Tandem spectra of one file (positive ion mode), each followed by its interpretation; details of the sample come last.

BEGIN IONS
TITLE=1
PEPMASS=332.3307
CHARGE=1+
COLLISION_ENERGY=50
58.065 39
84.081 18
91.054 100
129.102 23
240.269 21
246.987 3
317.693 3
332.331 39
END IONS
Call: Composition C23H42N+; not identified further. Class: Benzene and substituted derivatives. RT = 13.0 min.
Annotated peaks: 58.065 C3H8N+ | 84.081 C5H10N+ | 91.054 C7H7+ | 240.269 C16H34N+ | 332.331 C23H42N+ precursor

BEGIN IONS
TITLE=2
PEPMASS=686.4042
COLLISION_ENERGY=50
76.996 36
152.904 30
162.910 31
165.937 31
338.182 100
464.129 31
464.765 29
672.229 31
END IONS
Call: Not annotated. RT = 13.0 min

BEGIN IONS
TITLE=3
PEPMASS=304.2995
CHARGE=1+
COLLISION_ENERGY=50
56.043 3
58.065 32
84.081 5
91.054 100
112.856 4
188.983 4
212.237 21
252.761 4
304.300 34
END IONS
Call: Composition C21H38N+; not identified further. Class: Benzene and substituted derivatives. RT = 13.0 min.
Annotated peaks: 58.065 C3H8N+ | 84.081 C5H10N+ | 91.054 C7H7+ | 212.237 C14H30N+ | 304.300 C21H38N+ precursor

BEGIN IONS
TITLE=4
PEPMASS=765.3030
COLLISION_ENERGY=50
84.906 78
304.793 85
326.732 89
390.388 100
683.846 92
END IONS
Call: Unassigned. RT = 13.0 min

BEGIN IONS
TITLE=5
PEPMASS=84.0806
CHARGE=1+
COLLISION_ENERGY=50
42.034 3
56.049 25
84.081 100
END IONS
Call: Composition C5H10N+; not identified further. RT = 13.1 min.
Annotated peaks: 42.034 C2H4N+ | 56.049 C3H6N+ | 84.081 C5H10N+ precursor

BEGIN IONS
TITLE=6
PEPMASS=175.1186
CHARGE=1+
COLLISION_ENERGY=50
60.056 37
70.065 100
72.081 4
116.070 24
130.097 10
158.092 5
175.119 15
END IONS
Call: Neutral formula C6H14N4O2 ([M+H]+); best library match Arginine, SMILES N=C(N)NCCCC(N)C(=O)O. Class: Organic acids and derivatives / Carboxylic acids and derivatives. RT = 13.1 min.
Annotated peaks: 70.065 C4H8N+ | 72.081 C4H10N+ | 116.070 C5H10NO2+ | 130.097 C5H12N3O+ | 158.092 C6H12N3O2+ | 175.119 C6H15N4O2+ precursor

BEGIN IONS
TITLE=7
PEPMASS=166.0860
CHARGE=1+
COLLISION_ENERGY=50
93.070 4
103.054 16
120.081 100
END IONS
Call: Putatively Phenylalanine (C9H11NO2, [M+H]+): NC(Cc1ccccc1)C(=O)O No standard was run, so an isomer is possible. Compound class: Organic acids and derivatives > Carboxylic acids and derivatives. RT = 13.1 min.
Annotated peaks: 93.070 C7H9+ | 103.054 C8H7+ | 120.081 C8H10N+

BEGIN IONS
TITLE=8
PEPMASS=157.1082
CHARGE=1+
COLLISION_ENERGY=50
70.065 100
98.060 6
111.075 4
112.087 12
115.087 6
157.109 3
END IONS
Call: Composition C6H13N4O+; not identified further. Class: Carboxylic acids and derivatives. RT = 13.1 min.
Possible structures (probability): Arginine, NC(N)=NCCCC(N)C(=O)O as [M+H-H2O]+: 0.30 | 1-carbamimidoylpyrrolidine-2-carboxamide, N=C(N)N1CCCC1C(N)=O as [M+H]+: 0.08 | 2-(2-oxopiperidin-3-yl)guanidine, NC(N)=NC1CCCNC1=O as [M+H]+: 0.06 | 3-amino-2-oxopiperidine-1-carboximidamide, N=C(N)N1CCCC(N)C1=O as [M+H]+: 0.05 | other: 0.51
Annotated peaks: 70.065 C4H8N+ | 98.060 C5H8NO+ | 112.087 C5H10N3+ | 115.087 C5H11N2O+ | 157.109 C6H13N4O+ precursor

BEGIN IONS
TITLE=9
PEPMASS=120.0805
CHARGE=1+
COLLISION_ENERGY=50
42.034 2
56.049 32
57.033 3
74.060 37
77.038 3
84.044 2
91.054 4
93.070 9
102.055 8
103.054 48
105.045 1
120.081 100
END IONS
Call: Composition C8H10N+; not identified further. May be an in-source fragment. RT = 13.1 min.
Annotated peaks: 42.034 C2H4N+ | 56.049 C3H6N+ | 77.038 C6H5+ | 91.054 C7H7+ | 93.070 C7H9+ | 103.054 C8H7+ | 120.081 C8H10N+ precursor

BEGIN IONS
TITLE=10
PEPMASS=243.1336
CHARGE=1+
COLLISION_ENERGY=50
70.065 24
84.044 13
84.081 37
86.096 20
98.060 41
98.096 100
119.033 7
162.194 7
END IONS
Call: Composition C11H19N2O4+; not identified further. RT = 13.1 min.
Annotated peaks: 70.065 C4H8N+ | 84.044 C4H6NO+ | 84.081 C5H10N+ | 86.096 C5H12N+ | 98.060 C5H8NO+ | 98.096 C6H12N+ | 119.033 C4H7O4+

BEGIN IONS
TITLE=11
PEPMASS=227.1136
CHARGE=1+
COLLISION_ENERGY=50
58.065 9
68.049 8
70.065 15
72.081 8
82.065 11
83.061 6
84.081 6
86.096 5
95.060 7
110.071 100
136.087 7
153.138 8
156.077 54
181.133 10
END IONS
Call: Ion C9H15N4O3+, likely [M+H]+ of C9H14N4O3; structure open. Class: Carboxylic acids and derivatives. RT = 13.1 min.
Possible structures for C9H14N4O3 [M+H]+ (probability): Alanylhistidine, CC(N)C(=O)NC(Cc1cnc[nH]1)C(=O)O: 0.45 | Carnosine, NCCC(=O)NC(Cc1cnc[nH]1)C(=O)O: 0.04 | other: 0.51
Annotated peaks: 58.065 C3H8N+ | 68.049 C4H6N+ | 70.065 C4H8N+ | 72.081 C4H10N+ | 82.065 C5H8N+ | 83.061 C4H7N2+ | 84.081 C5H10N+ | 86.096 C5H12N+ | 95.060 C5H7N2+ | 110.071 C5H8N3+ | 136.087 C7H10N3+ | 156.077 C6H10N3O2+

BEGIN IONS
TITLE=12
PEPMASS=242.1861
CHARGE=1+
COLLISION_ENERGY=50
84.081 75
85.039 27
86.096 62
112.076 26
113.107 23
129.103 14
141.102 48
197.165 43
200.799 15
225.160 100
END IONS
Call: Ion C12H24N3O2+, likely [M+H]+ of C12H23N3O2; structure open. RT = 13.1 min.
Possible structures for C12H23N3O2 [M+H]+ (probability): 3-(4-aminobutyl)-6-(2-methylpropyl)piperazine-2,5-dione, CC(C)CC1NC(=O)C(CCCCN)NC1=O: 0.23 | 3-(4-aminobutyl)-6-[(2S)-butan-2-yl]piperazine-2,5-dione, CCC(C)C1NC(=O)C(CCCCN)NC1=O (in silico): 0.04 | other: 0.73
Annotated peaks: 84.081 C5H10N+ | 85.039 C3H5N2O+ | 86.096 C5H12N+ | 112.076 C6H10NO+ | 113.107 C6H13N2+ | 141.102 C7H13N2O+ | 197.165 C11H21N2O+ | 225.160 C12H21N2O2+

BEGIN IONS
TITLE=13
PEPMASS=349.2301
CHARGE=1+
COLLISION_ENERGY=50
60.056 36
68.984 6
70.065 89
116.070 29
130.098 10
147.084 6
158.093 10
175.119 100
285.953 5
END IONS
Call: Composition C12H29N8O4+; not identified further. Class: Carboxylic acids and derivatives. RT = 13.1 min.
Annotated peaks: 70.065 C4H8N+ | 116.070 C5H10NO2+ | 130.098 C5H12N3O+ | 158.093 C6H12N3O2+ | 175.119 C6H15N4O2+

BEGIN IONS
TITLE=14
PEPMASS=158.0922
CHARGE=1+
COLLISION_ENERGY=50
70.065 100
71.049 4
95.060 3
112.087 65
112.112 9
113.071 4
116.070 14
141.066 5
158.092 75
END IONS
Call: Composition C6H12N3O2+; not identified further. Class: Carboxylic acids and derivatives. RT = 13.1 min.
Annotated peaks: 70.065 C4H8N+ | 71.049 C4H7O+ | 112.087 C5H10N3+ | 116.070 C5H10NO2+ | 141.066 C6H9N2O2+ | 158.092 C6H12N3O2+ precursor

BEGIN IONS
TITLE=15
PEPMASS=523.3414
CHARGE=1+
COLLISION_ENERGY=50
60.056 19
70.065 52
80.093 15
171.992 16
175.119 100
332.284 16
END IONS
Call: No confident match or formula. RT = 13.1 min

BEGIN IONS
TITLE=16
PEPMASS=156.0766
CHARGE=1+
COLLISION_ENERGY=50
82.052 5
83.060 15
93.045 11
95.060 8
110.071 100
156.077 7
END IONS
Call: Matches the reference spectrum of histidine. Formula C6H9N3O2, ion [M+H]+, structure NC(Cc1cnc[nH]1)C(=O)O. Compound class: Carboxylic acids and derivatives. Possibly an in-source product of scan 11. RT = 13.1 min.
Annotated peaks: 83.060 C4H7N2+ | 93.045 C5H5N2+ | 95.060 C5H7N2+ | 110.071 C5H8N3+ histidine immonium | 156.077 C6H10N3O2+ precursor

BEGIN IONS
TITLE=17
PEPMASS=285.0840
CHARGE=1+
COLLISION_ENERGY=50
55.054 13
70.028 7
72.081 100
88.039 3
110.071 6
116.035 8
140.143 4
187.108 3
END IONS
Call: Ion C8H18N2O7P+, likely [M+H]+ of C8H17N2O7P; structure open. Class: Carboxylic acids and derivatives. RT = 13.1 min.
Possible structures for C8H17N2O7P [M+H]+ (probability): CC(C)C(N)C(=O)NC(COP(=O)(O)O)C(=O)O (in silico): 0.22 | other: 0.78
Annotated peaks: 55.054 C4H7+ | 70.028 C3H4NO+ | 72.081 C4H10N+ | 116.035 C4H6NO3+

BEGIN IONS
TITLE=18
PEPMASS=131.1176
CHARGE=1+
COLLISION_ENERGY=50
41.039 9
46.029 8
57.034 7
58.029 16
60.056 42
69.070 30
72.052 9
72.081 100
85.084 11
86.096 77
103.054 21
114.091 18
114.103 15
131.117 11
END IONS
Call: Ion C6H15N2O+, likely [M+H]+ of C6H14N2O; structure open. Class: Carboxylic acids and derivatives. RT = 13.1 min.
Possible structures for C6H14N2O [M+H]+ (probability): N-(5-aminopentyl)formamide, NCCCCCNC=O: 0.47 | N-(1-aminopentyl)formamide, CCCCC(N)NC=O: 0.03 | other: 0.50
Annotated peaks: 41.039 C3H5+ | 46.029 CH4NO+ | 57.034 C3H5O+ | 58.029 C2H4NO+ | 69.070 C5H9+ | 72.081 C4H10N+ | 86.096 C5H12N+ | 114.091 C6H12NO+ | 131.117 C6H15N2O+ precursor

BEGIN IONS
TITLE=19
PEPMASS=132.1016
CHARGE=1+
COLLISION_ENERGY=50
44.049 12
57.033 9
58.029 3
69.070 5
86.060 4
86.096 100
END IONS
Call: Tentative: Leucine (C6H13NO2, [M+H]+), CC(C)CC(N)C(=O)O, or a close isomer. Alternative with the same formula: Norleucine (CCCCC(N)C(=O)O). Class: Organic acids and derivatives > Carboxylic acids and derivatives. RT = 13.1 min.
Annotated peaks: 44.049 C2H6N+ | 69.070 C5H9+ | 86.096 C5H12N+

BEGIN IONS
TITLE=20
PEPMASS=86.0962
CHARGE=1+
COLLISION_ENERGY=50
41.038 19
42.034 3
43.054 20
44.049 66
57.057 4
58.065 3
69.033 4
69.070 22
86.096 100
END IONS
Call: Composition C5H12N+; not identified further. May be an in-source fragment. RT = 13.1 min.
Annotated peaks: 41.038 C3H5+ | 42.034 C2H4N+ | 43.054 C3H7+ | 44.049 C2H6N+ | 58.065 C3H8N+ | 69.070 C5H9+ | 86.096 C5H12N+ precursor

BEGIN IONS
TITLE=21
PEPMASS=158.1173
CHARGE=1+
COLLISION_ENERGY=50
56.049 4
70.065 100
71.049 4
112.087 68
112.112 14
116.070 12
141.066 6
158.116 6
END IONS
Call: Ion C8H16NO2+, likely [M+H]+ of C8H15NO2; structure open. RT = 13.1 min.
Annotated peaks: 70.065 C4H8N+ | 112.112 C7H14N+ | 116.070 C5H10NO2+ | 158.116 C8H16NO2+ precursor

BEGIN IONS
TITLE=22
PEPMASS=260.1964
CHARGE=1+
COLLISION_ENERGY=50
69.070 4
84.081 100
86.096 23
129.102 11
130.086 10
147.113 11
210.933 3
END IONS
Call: Neutral formula C12H25N3O3 ([M+H]+); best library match H-Lys-Leu-OH, SMILES CC(C)CC(NC(=O)C(N)CCCCN)C(=O)O. Alternative with the same formula: Lysyl-Isoleucine (CCC(C)C(NC(=O)C(N)CCCCN)C(=O)O). Belongs to Carboxylic acids and derivatives. RT = 13.1 min.
Annotated peaks: 84.081 C5H10N+ | 86.096 C5H12N+ | 129.102 C6H13N2O+ | 130.086 C6H12NO2+ | 147.113 C6H15N2O2+

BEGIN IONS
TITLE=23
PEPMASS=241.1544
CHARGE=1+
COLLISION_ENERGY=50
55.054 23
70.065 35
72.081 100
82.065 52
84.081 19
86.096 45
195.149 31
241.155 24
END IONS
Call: Composition C12H21N2O3+; not identified further. Class: Carboxylic acids and derivatives. RT = 13.1 min.
Annotated peaks: 55.054 C4H7+ | 70.065 C4H8N+ | 72.081 C4H10N+ | 82.065 C5H8N+ | 84.081 C5H10N+ | 86.096 C5H12N+ | 195.149 C11H19N2O+ | 241.155 C12H21N2O3+ precursor

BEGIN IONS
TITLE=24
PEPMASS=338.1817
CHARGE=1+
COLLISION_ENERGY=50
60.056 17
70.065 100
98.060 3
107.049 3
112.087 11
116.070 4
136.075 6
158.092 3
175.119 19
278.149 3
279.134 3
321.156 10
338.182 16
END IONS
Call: Composition C15H24N5O4+; not identified further. Class: Carboxylic acids and derivatives. RT = 13.1 min.
Annotated peaks: 70.065 C4H8N+ | 112.087 C5H10N3+ | 116.070 C5H10NO2+ | 136.075 C8H10NO+ | 175.119 C6H15N4O2+ | 321.156 C15H21N4O4+ | 338.182 C15H24N5O4+ precursor

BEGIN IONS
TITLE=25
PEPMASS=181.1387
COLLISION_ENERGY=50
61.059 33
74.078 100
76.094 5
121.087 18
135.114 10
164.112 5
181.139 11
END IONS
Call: No confident match or formula. RT = 13.1 min

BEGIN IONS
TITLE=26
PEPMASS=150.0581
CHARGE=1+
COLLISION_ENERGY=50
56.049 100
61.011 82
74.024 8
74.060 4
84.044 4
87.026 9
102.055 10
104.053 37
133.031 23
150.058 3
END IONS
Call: Neutral formula C5H11NO2S ([M+H]+); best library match Methionine, SMILES OC(=O)C(N)CCSC. Class: Organic acids and derivatives > Carboxylic acids and derivatives. RT = 13.1 min.
Annotated peaks: 56.049 C3H6N+ | 61.011 C2H5S+ | 74.024 C2H4NO2+ | 74.060 C3H8NO+ | 84.044 C4H6NO+ | 87.026 C4H7S+ | 102.055 C4H8NO2+ | 104.053 C4H10NS+ | 133.031 C5H9O2S+ | 150.058 C5H12NO2S+ precursor

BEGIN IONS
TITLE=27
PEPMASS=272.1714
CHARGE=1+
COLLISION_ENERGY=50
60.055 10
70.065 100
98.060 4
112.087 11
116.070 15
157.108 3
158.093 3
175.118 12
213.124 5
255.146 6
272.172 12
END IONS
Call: Ion C11H22N5O3+, likely [M+H]+ of C11H21N5O3; structure open. Class: Carboxylic acids and derivatives. RT = 13.1 min.
Possible structures for C11H21N5O3 [M+H]+ (probability): NC(N)=NCCCC(N)C(=O)N1CCCC1C(=O)O: 0.40 | Prolylarginine, N=C(N)NCCCC(NC(=O)C1CCCN1)C(=O)O: 0.07 | other: 0.53
Annotated peaks: 70.065 C4H8N+ | 112.087 C5H10N3+ | 116.070 C5H10NO2+ | 175.118 C6H15N4O2+ | 213.124 C10H17N2O3+ | 255.146 C11H19N4O3+ | 272.172 C11H22N5O3+ precursor

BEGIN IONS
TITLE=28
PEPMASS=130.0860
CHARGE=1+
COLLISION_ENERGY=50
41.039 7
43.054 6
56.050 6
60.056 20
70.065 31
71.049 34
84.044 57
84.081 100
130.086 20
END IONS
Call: Ion C6H12NO2+, likely [M+H]+ of C6H11NO2; structure open. Class: Carboxylic acids and derivatives. RT = 13.1 min.
Possible structures for C6H11NO2 [M+H]+ (probability): Pipecolic acid, O=C(O)C1CCCCN1: 0.33 | other: 0.67
Annotated peaks: 41.039 C3H5+ | 43.054 C3H7+ | 56.050 C3H6N+ | 70.065 C4H8N+ | 71.049 C4H7O+ | 84.044 C4H6NO+ | 84.081 C5H10N+ | 130.086 C6H12NO2+ precursor

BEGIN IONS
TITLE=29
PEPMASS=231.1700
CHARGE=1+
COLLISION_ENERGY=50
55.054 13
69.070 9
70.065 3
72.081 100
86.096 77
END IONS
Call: [M+H]+, C11H22N2O3, CCC(C)C(NC(=O)C(N)C(C)C)C(=O)O, ValylIsoleucine [level 2] No standard was run, so an isomer is possible. Belongs to Organic acids and derivatives > Carboxylic acids and derivatives. RT = 13.1 min.
Annotated peaks: 55.054 C4H7+ | 70.065 C4H8N+ | 72.081 C4H10N+ | 86.096 C5H12N+

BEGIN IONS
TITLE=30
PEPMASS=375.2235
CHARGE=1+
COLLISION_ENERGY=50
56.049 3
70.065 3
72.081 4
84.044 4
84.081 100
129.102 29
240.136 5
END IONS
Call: Ion C16H31N4O6+, likely [M+H]+ of C16H30N4O6; structure open. RT = 13.1 min.
Possible structures for C16H30N4O6 [M+H]+ (probability): Lys-Glu-Val, CC(C)C(NC(=O)C(CCC(=O)O)NC(=O)C(N)CCCCN)C(=O)O: 0.49 | Glu-Lys-Val, CC(C)C(NC(=O)C(CCCCN)NC(=O)C(N)CCC(=O)O)C(=O)O: 0.04 | other: 0.47
Annotated peaks: 84.081 C5H10N+ | 129.102 C6H13N2O+

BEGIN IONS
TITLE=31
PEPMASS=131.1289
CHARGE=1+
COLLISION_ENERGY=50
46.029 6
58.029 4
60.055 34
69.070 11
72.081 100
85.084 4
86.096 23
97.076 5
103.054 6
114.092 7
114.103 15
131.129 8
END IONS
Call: Agmatine, N=C(N)NCCCCN; C5H14N4, [M+H]+. No standard was run. Class: Organonitrogen compounds. RT = 13.1 min.
Possible structures for C5H14N4 [M+H]+ (probability): Agmatine, N=C(N)NCCCCN: 0.91 | other: 0.09
Annotated peaks: 72.081 C4H10N+ | 114.103 C5H12N3+ | 131.129 C5H15N4+ precursor

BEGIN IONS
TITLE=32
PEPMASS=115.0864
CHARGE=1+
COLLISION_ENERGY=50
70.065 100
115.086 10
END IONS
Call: Composition C5H11N2O+; not identified further. Class: Carboxylic acids and derivatives. May be an in-source fragment. RT = 13.1 min.
Annotated peaks: 70.065 C4H8N+ | 115.086 C5H11N2O+ precursor

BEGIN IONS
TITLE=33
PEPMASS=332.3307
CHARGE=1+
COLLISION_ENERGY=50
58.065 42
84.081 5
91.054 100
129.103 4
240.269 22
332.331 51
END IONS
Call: Composition C23H42N+; not identified further. Class: Benzene and substituted derivatives. RT = 13.1 min.
Annotated peaks: 58.065 C3H8N+ | 84.081 C5H10N+ | 91.054 C7H7+ | 240.269 C16H34N+ | 332.331 C23H42N+ precursor

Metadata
Organism or sample type: Escherichia coli
Acquired on: Thermo Orbitrap Exploris 240
Time: 2 h
Dose: 4x MIC
Strain: clinical isolate
Material: culture supernatant
Dataset: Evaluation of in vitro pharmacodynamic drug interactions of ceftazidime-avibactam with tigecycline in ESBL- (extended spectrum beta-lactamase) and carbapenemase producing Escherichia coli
